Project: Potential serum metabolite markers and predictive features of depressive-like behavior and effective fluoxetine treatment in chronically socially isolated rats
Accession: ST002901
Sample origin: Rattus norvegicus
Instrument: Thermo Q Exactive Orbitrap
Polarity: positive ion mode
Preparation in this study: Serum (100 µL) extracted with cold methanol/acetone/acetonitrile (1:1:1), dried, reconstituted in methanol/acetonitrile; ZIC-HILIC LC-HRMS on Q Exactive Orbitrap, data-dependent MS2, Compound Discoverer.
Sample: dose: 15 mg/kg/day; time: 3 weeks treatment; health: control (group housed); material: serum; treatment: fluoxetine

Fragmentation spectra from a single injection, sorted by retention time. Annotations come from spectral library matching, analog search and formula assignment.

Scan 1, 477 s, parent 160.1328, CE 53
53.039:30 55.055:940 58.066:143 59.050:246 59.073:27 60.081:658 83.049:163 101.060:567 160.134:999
The ion is C8H18NO2+. Confidence 1.00.
Fragment ions: 55.055: C4H7+; 58.066: C3H8N+; 59.050: C3H7O+; 60.081: C3H10N+; 83.049: C5H7O+; 101.060: C5H9O2+; 160.134: C8H18NO2+ precursor

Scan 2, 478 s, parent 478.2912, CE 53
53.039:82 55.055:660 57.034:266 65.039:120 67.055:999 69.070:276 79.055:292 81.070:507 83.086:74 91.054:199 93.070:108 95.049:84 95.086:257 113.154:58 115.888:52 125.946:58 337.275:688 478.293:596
lysophosphatidylethanolamine; LPE 18:2; C23H44NO7P; [M+H]+. The chain is known only by its carbons and double bonds.
Fragment ions: 53.039: C4H5+; 55.055: C4H7+; 57.034: C3H5O+; 65.039: C5H5+; 67.055: C5H7+; 69.070: C5H9+; 79.055: C6H7+; 81.070: C6H9+; 83.086: C6H11+; 91.054: C7H7+; 93.070: C7H9+; 95.049: C6H7O+; 95.086: C7H11+; 337.275: C21H37O3+; 478.293: C23H45NO7P+ precursor

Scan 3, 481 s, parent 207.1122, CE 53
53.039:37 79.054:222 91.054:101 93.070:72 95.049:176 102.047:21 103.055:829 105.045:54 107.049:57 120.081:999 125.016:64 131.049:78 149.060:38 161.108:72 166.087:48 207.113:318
C11H15N2O2+; most likely C11H14N2O2 as [M+H]+. No structure assigned. Class: Carboxylic acids and derivatives. Confidence 1.00.
Structure candidates for C11H14N2O2 [M+H]+, most likely first: CC(N)=NC(Cc1ccccc1)C(=O)O (in silico): 0.17; none of these: 0.83
Fragment ions: 79.054: C6H7+; 91.054: C7H7+; 93.070: C7H9+; 95.049: C6H7O+; 103.055: C8H7+; 105.045: C6H5N2+; 107.049: C7H7O+; 120.081: C8H10N+; 131.049: C9H7O+; 161.108: C10H13N2+; 166.087: C9H12NO2+; 207.113: C11H15N2O2+ precursor

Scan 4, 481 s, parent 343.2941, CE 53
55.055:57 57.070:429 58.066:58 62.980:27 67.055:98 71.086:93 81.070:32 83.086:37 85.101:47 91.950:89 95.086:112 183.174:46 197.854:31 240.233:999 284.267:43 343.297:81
C19H38N2O3, seen as [M+H]+. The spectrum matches Lauramidopropyl betaine, CCCCCCCCCCCC(=O)NCCC[N+](C)(C)CC(=O)[O-] (MSI level 2). Branching and double-bond position are not determined by this spectrum.
Fragment ions: 57.070: C4H9+; 58.066: C3H8N+; 67.055: C5H7+; 71.086: C5H11+; 81.070: C6H9+; 83.086: C6H11+; 85.101: C6H13+; 95.086: C7H11+; 183.174: C12H23O+; 240.233: C15H30NO+; 343.297: C19H39N2O3+ precursor

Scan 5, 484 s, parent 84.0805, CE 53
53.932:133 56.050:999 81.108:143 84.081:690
The ion is C5H10N+. Possibly formed in the source. Confidence 1.00.
Fragment ions: 56.050: C3H6N+; 84.081: C5H10N+ precursor

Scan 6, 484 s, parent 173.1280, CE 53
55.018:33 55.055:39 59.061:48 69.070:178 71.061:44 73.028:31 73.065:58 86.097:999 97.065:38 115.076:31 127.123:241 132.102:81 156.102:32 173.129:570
C8H17N2O2+; most likely C8H16N2O2 as [M+H]+. No structure assigned. Confidence 0.99.
Structure candidates for C8H16N2O2 [M+H]+, most likely first: CC(N)=NC(CC(C)C)C(=O)O (in silico): 0.13; none of these: 0.87
Fragment ions: 59.061: C2H7N2+; 69.070: C5H9+; 71.061: C3H7N2+; 73.065: C4H9O+; 86.097: C5H12N+; 127.123: C7H15N2+; 132.102: C6H14NO2+; 173.129: C8H17N2O2+ precursor

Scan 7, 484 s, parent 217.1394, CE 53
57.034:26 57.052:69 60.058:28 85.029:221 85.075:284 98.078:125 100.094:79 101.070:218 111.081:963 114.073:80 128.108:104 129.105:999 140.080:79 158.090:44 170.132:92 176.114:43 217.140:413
Unassigned.

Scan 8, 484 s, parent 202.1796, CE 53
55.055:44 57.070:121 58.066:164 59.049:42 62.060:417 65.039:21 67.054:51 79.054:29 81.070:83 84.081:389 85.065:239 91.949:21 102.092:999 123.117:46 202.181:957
Level 2: 4-Hydroxy-1-(2-hydroxyethyl)-2,2,6,6-tetramethylpiperidine | C11H23NO2 | [M+H]+ | CC1(C)CC(O)CC(C)(C)N1CCO Stereochemistry is not determined.
Fragment ions: 55.055: C4H7+; 57.070: C4H9+; 58.066: C3H8N+; 59.049: C3H7O+; 62.060: C2H8NO+; 67.054: C5H7+; 81.070: C6H9+; 84.081: C5H10N+ tetrahydropyridinium (piperidine type); 85.065: C5H9O+; 102.092: C5H12NO+; 123.117: C9H15+; 202.181: C11H24NO2+ precursor

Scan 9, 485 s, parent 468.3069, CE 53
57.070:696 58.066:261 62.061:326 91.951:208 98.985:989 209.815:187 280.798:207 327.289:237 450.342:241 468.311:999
The ion is C22H47NO7P+. Class: Glycerophospholipids. Confidence 0.97.
Fragment ions: 57.070: C4H9+; 58.066: C3H8N+; 62.061: C2H8NO+; 98.985: H4O4P+; 327.289: C20H39O3+; 468.311: C22H47NO7P+ precursor

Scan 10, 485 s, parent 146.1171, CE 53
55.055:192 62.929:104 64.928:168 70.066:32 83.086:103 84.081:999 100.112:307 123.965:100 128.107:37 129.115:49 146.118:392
The ion is C7H16NO2+. Confidence 1.00.
Fragment ions: 55.055: C4H7+; 83.086: C6H11+; 84.081: C5H10N+; 100.112: C6H14N+; 146.118: C7H16NO2+ precursor

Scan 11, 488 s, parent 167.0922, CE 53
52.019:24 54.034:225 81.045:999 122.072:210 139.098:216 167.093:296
The ion is C7H11N4O+. Class: Diazines. Confidence 0.99.
Fragment ions: 54.034: C3H4N+; 81.045: C4H5N2+; 122.072: C6H8N3+; 139.098: C6H11N4+; 167.093: C7H11N4O+ precursor

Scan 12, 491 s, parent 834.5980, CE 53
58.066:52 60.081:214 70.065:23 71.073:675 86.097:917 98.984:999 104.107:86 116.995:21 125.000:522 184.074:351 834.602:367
[M+H]+ of PC 40:6, C48H84NO8P. Confidence 0.95.
Fragment ions: 58.066: C3H8N+; 60.081: C3H10N+; 86.097: C5H12N+; 98.984: H4O4P+; 104.107: C5H14NO+; 125.000: C2H6O4P+; 184.074: C5H15NO4P+; 834.602: C48H85NO8P+ precursor
